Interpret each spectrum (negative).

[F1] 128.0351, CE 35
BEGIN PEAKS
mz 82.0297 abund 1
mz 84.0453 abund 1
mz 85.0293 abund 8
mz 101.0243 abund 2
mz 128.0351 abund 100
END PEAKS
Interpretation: The ion is C5H6NO3-. Estimated probability 1.00. Eluted at 56 s.
Peak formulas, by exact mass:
  m/z 82.0297 C4H4NO- (loss of CH2O2)
  m/z 84.0453 C4H6NO- (loss of CO2)
  m/z 85.0293 C4H5O2- (loss of HNCO)
  m/z 101.0243 C4H5O3- (loss of HCN)
  m/z 128.0351 C5H6NO3- (precursor)

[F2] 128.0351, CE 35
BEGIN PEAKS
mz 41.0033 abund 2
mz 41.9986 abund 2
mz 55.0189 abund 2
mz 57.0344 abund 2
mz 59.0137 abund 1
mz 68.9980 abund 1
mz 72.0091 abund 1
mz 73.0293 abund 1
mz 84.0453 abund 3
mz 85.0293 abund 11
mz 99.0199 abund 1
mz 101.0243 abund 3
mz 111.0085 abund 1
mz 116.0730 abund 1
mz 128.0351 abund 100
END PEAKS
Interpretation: The ion is C5H6NO3-. Estimated probability 1.00. Eluted at 3 s.
Peak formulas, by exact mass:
  m/z 41.0033 C2HO- (loss of C3H5NO2)
  m/z 41.9986 CNO- (loss of C4H6O2)
  m/z 55.0189 C3H3O- (loss of C2H3NO2)
  m/z 57.0344 C3H5O- (loss of C2HNO2)
  m/z 59.0137 C2H3O2- (loss of C3H3NO)
  m/z 68.9980 C3HO2- (loss of C2H5NO)
  m/z 72.0091 C2H2NO2- (loss of C3H4O)
  m/z 73.0293 C3H5O2- (loss of C2HNO)
  m/z 84.0453 C4H6NO- (loss of CO2)
  m/z 85.0293 C4H5O2- (loss of HNCO)
  m/z 101.0243 C4H5O3- (loss of HCN)
  m/z 111.0085 C5H3O3- (loss of NH3)
  m/z 128.0351 C5H6NO3- (precursor)

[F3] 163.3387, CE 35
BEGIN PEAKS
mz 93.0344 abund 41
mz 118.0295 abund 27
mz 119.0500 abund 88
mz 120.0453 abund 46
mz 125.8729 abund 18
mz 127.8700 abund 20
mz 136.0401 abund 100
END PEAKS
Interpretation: Unassigned. Eluted at 20 s.

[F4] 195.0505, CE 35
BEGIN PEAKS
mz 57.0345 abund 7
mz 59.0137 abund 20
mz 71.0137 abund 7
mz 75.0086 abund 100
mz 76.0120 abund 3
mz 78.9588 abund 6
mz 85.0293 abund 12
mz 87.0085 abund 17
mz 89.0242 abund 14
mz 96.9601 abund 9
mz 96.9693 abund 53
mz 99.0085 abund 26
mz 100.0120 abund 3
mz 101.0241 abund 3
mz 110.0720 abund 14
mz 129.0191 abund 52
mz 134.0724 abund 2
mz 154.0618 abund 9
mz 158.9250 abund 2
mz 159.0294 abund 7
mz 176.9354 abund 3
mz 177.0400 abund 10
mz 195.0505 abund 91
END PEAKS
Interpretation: The ion is C6H11O7-. Estimated probability 1.00. Eluted at 50 s.
Peak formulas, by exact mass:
  m/z 57.0345 C3H5O-
  m/z 59.0137 C2H3O2-
  m/z 71.0137 C3H3O2-
  m/z 75.0086 C2H3O3-
  m/z 85.0293 C4H5O2-
  m/z 87.0085 C3H3O3-
  m/z 89.0242 C3H5O3-
  m/z 99.0085 C4H3O3- (loss of C2H8O4)
  m/z 129.0191 C5H5O4- (loss of CH6O3)
  m/z 159.0294 C6H7O5- (loss of 2 H2O)
  m/z 177.0400 C6H9O6- (loss of H2O)
  m/z 195.0505 C6H11O7- (precursor)

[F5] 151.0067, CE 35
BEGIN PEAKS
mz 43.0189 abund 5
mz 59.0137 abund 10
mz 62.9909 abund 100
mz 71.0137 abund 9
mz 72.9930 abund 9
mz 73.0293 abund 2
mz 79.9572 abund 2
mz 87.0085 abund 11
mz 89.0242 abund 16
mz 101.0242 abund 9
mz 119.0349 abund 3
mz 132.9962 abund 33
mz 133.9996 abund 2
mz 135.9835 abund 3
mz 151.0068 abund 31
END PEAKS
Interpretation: C4H7O4S-; most likely C4H8O4S as [M-H]-. No structure assigned. Estimated probability 0.99. Eluted at 51 s.
Candidates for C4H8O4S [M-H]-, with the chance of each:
  2-hydroxy-3-methylsulfinylpropanoic acid, C[S+]([O-])CC(O)C(=O)O (in silico) (20%)
  3-Hydroxy-3-(methyl-sulphinyl)-propanoic acid, C[S+]([O-])C(O)CC(=O)O (5%)
  other (75%)
Peak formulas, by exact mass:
  m/z 43.0189 C2H3O-
  m/z 59.0137 C2H3O2- (loss of C2H4O2S)
  m/z 62.9909 CH3OS- (loss of C3H4O3)
  m/z 71.0137 C3H3O2- (loss of CH4O2S)
  m/z 72.9930 C2HO3- (loss of C2H6OS)
  m/z 87.0085 C3H3O3- (loss of CH4OS)
  m/z 89.0242 C3H5O3- (loss of CH2OS)
  m/z 101.0242 C4H5O3- (loss of H2OS)
  m/z 132.9962 C4H5O3S- (loss of H2O)
  m/z 151.0068 C4H7O4S- (precursor)

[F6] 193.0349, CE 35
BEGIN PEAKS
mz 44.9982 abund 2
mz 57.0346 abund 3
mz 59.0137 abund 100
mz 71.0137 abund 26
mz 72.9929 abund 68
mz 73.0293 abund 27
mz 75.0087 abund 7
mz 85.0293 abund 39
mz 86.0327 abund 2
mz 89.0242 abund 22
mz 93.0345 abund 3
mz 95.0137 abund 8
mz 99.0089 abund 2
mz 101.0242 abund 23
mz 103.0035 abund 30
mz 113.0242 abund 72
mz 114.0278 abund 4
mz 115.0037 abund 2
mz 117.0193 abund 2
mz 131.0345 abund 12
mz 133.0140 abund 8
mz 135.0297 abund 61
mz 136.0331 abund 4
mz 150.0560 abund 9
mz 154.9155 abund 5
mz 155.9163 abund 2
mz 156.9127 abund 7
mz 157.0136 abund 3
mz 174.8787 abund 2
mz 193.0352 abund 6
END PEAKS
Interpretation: C6H9O7-; most likely C6H10O7 as [M-H]-. No structure assigned. Estimated probability 0.98. Eluted at 45 s.
Candidates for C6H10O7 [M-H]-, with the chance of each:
  2,3,4,5-tetrahydroxy-6-oxohexanoic acid, O=CC(O)C(O)C(O)C(O)C(=O)O (41%)
  Glucuronic acid, O=C(O)C1OC(O)C(O)C(O)C1O (15%)
  2,3,4-trihydroxy-3-(hydroxymethyl)-5-oxopentanoic acid, O=CC(O)C(O)(CO)C(O)C(=O)O (4%)
  other (40%)
Peak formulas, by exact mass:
  m/z 59.0137 C2H3O2-
  m/z 71.0137 C3H3O2-
  m/z 72.9929 C2HO3-
  m/z 73.0293 C3H5O2-
  m/z 75.0087 C2H3O3-
  m/z 85.0293 C4H5O2-
  m/z 89.0242 C3H5O3-
  m/z 95.0137 C5H3O2- (loss of CH6O5)
  m/z 101.0242 C4H5O3- (loss of C2H4O4)
  m/z 103.0035 C3H3O4- (loss of C3H6O3)
  m/z 113.0242 C5H5O3- (loss of CH4O4)
  m/z 131.0345 C5H7O4- (loss of CH2O3)
  m/z 133.0140 C4H5O5- (loss of C2H4O2)
  m/z 135.0297 C4H7O5- (loss of C2H2O2)
  m/z 193.0352 C6H9O7- (precursor)

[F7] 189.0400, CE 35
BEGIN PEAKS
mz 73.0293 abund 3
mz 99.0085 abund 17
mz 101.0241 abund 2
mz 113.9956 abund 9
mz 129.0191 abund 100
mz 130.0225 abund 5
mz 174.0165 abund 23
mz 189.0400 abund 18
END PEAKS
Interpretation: The ion is C7H9O6-. Estimated probability 1.00. Eluted at 59 s.
Peak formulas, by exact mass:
  m/z 99.0085 C4H3O3- (loss of C3H6O3)
  m/z 129.0191 C5H5O4- (loss of C2H4O2)
  m/z 174.0165 C6H6O6-•
  m/z 189.0400 C7H9O6- (precursor)

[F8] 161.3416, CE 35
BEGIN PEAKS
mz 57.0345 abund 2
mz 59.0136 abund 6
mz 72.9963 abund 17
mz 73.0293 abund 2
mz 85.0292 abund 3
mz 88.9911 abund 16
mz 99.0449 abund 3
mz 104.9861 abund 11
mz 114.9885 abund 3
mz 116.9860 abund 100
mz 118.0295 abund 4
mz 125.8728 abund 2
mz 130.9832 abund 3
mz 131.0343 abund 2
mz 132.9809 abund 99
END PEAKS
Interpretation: Not annotated. Eluted at 35 s.

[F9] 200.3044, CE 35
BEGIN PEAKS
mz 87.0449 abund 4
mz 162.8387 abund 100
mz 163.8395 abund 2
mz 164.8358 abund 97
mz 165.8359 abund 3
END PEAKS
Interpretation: No confident match or formula. Eluted at 25 s.

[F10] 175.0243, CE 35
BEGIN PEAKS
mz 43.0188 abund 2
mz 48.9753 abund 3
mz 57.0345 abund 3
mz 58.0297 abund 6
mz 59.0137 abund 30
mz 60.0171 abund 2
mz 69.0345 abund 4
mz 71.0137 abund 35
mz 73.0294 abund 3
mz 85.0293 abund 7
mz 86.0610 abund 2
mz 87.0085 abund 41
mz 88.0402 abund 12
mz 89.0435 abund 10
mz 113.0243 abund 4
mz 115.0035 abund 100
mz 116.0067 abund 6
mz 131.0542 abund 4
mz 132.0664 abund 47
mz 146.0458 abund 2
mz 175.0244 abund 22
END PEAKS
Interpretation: The ion is C6H7O6-. Estimated probability 1.00. Eluted at 54 s.
Peak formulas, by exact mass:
  m/z 59.0137 C2H3O2-
  m/z 69.0345 C4H5O-
  m/z 71.0137 C3H3O2-
  m/z 85.0293 C4H5O2- (loss of C2H2O4)
  m/z 87.0085 C3H3O3- (loss of C3H4O3)
  m/z 115.0035 C4H3O4- (loss of C2H4O2)
  m/z 175.0244 C6H7O6- (precursor)

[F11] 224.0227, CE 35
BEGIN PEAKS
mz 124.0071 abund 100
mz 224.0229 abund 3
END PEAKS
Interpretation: C6H10NO6S-; most likely C6H11NO6S as [M-H]-. No structure assigned. Estimated probability 1.00. Eluted at 58 s.
Candidates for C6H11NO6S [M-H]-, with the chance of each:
  succinoyltaurine, O=C(O)CCC(=O)NCCS(=O)(=O)O (49%)
  other (51%)
Peak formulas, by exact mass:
  m/z 124.0071 C2H6NO3S-
  m/z 224.0229 C6H10NO6S- (precursor)

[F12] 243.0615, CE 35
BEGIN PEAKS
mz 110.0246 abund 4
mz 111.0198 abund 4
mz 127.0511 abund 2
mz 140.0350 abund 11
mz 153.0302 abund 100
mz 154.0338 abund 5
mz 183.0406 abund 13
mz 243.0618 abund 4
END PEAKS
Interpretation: Level 2: Pseudouridine | C9H12N2O6 | [M-H]- | OCC1OC(c2cnc(O)nc2O)C(O)C1O. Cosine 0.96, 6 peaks. Eluted at 57 s.
Peak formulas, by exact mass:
  m/z 110.0246 C5H4NO2-
  m/z 111.0198 C4H3N2O2- (*c1cnc(O)nc1O)
  m/z 140.0350 C6H6NO3-
  m/z 153.0302 C6H5N2O3- (loss of C3H6O3)
  m/z 183.0406 C7H7N2O4- (loss of C2H4O2)
  m/z 243.0618 C9H11N2O6- (precursor)

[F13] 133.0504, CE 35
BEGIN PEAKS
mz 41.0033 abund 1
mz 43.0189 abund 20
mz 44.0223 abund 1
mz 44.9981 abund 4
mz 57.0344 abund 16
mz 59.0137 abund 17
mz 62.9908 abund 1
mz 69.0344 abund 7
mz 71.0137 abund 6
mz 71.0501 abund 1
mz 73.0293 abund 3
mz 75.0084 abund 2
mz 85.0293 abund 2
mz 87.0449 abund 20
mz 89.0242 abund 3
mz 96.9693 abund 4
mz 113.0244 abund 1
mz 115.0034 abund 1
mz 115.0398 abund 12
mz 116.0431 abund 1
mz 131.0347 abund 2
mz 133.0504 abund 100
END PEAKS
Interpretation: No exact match. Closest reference: Mevalonate, CC(O)(CCO)CC(=O)O ([M-H]- 147.0663), shifted by -14.0157 (-CH2). That gives C5H10O4 ([M-H]-). Likely change: one CH2 fewer (demethylated form or lower homolog). The link is tentative. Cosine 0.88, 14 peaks. Eluted at 58 s.
Peak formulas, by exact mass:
  m/z 43.0189 C2H3O- (loss of C3H6O3)
  m/z 44.9981 CHO2- (loss of C4H8O2)
  m/z 57.0344 C3H5O- (loss of C2H4O3)
  m/z 59.0137 C2H3O2- (loss of C3H6O2)
  m/z 69.0344 C4H5O- (loss of CH2O2 + H2O)
  m/z 71.0137 C3H3O2- (loss of C2H6O2)
  m/z 71.0501 C4H7O- (loss of CH2O3)
  m/z 73.0293 C3H5O2- (loss of C2H4O2)
  m/z 75.0084 C2H3O3- (loss of C3H6O)
  m/z 85.0293 C4H5O2- (loss of CH4O2)
  m/z 87.0449 C4H7O2- (loss of CH2O2)
  m/z 115.0398 C5H7O3- (loss of H2O)
  m/z 133.0504 C5H9O4- (precursor)

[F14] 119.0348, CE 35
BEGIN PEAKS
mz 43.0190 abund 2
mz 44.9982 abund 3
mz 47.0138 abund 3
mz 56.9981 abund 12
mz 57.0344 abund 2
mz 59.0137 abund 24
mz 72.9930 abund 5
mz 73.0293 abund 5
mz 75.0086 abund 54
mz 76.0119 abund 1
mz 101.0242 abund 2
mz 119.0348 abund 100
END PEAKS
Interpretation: The ion is C4H7O4-. Estimated probability 1.00. Eluted at 53 s.
Peak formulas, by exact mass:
  m/z 44.9982 CHO2- (loss of C3H6O2)
  m/z 47.0138 CH3O2- (loss of C3H4O2)
  m/z 56.9981 C2HO2- (loss of C2H6O2)
  m/z 59.0137 C2H3O2- (loss of C2H4O2)
  m/z 72.9930 C2HO3- (loss of C2H6O)
  m/z 73.0293 C3H5O2- (loss of CH2O2)
  m/z 75.0086 C2H3O3- (loss of C2H4O)
  m/z 119.0348 C4H7O4- (precursor)

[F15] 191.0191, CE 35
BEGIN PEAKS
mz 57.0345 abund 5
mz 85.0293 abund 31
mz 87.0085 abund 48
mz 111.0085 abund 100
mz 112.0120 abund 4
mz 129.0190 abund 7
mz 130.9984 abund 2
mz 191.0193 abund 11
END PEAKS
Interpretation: Neutral formula C6H8O7 ([M-H]-); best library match Citric acid, SMILES O=C(O)CC(O)(CC(=O)O)C(=O)O. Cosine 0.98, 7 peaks. Eluted at 54 s.
Peak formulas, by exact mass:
  m/z 57.0345 C3H5O-
  m/z 85.0293 C4H5O2-
  m/z 87.0085 C3H3O3-
  m/z 111.0085 C5H3O3- (loss of CH4O4)
  m/z 129.0190 C5H5O4- (loss of CH2O3)
  m/z 130.9984 C4H3O5- (*C(O)(CC(=O)O)C(=O)O)
  m/z 191.0193 C6H7O7- (precursor)

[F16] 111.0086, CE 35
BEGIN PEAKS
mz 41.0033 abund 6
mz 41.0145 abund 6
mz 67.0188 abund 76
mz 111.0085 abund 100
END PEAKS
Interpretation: The ion is C5H3O3-. Estimated probability 1.00. Eluted at 53 s.
Candidates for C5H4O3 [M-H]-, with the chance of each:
  3-Furoic acid, O=C(O)c1ccoc1 (7%)
  2-Furoic acid, O=C(O)c1ccco1 (7%)
  Itaconic anhydride, C=C1CC(=O)OC1=O (3%)
  other (83%)
Peak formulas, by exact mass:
  m/z 41.0033 C2HO- (loss of C3H2O2)
  m/z 67.0188 C4H3O- (loss of CO2)
  m/z 111.0085 C5H3O3- (precursor)

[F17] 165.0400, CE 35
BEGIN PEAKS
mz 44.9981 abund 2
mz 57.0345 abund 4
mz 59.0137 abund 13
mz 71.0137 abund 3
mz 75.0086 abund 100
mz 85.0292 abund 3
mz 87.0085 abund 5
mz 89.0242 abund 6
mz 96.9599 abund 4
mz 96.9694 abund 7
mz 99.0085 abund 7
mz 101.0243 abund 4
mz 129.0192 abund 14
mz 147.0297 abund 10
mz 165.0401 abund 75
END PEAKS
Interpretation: The ion is C5H9O6-. Estimated probability 1.00. Eluted at 48 s.
Peak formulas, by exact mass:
  m/z 57.0345 C3H5O-
  m/z 59.0137 C2H3O2-
  m/z 75.0086 C2H3O3- (loss of C3H6O3)
  m/z 87.0085 C3H3O3- (loss of C2H6O3)
  m/z 89.0242 C3H5O3- (loss of C2H4O3)
  m/z 99.0085 C4H3O3- (loss of CH6O3)
  m/z 129.0192 C5H5O4- (loss of 2 H2O)
  m/z 147.0297 C5H7O5- (loss of H2O)
  m/z 165.0401 C5H9O6- (precursor)

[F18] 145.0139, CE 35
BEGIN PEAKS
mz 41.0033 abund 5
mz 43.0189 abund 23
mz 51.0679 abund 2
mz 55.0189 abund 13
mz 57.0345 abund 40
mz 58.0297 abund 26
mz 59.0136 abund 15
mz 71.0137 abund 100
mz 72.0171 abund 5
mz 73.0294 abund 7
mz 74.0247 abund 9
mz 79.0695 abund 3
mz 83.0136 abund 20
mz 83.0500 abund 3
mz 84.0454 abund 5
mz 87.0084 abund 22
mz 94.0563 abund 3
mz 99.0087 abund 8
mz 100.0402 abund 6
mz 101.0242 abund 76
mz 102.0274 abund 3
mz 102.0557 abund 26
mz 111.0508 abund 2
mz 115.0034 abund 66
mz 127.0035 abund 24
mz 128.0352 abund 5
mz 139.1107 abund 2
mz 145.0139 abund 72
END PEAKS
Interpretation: The ion is C5H5O5-. Estimated probability 1.00. Eluted at 57 s.
Peak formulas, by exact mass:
  m/z 41.0033 C2HO-
  m/z 43.0189 C2H3O-
  m/z 55.0189 C3H3O- (loss of C2H2O4)
  m/z 57.0345 C3H5O- (loss of C2O4)
  m/z 59.0136 C2H3O2- (loss of C3H2O3)
  m/z 71.0137 C3H3O2- (loss of C2H2O3)
  m/z 73.0294 C3H5O2- (loss of C2O3)
  m/z 83.0136 C4H3O2- (loss of CH2O3)
  m/z 87.0084 C3H3O3- (loss of C2H2O2)
  m/z 99.0087 C4H3O3- (loss of CH2O2)
  m/z 101.0242 C4H5O3- (loss of CO2)
  m/z 115.0034 C4H3O4- (loss of CH2O)
  m/z 127.0035 C5H3O4- (loss of H2O)
  m/z 145.0139 C5H5O5- (precursor)

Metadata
Acquired on: Thermo Orbitrap Exploris 480
This injection: run type: pooled QC; chromatography: Reversed phase; ACQUITY UPLC HSS C18 (100 x 2.1mm,1.8um); material: Urine
Dataset: Urine Metabolite Profiling in Indian Male Population at High Altitude using Liquid Chromatography – Mass Spectrometry: A Longitudinal Pilot Study
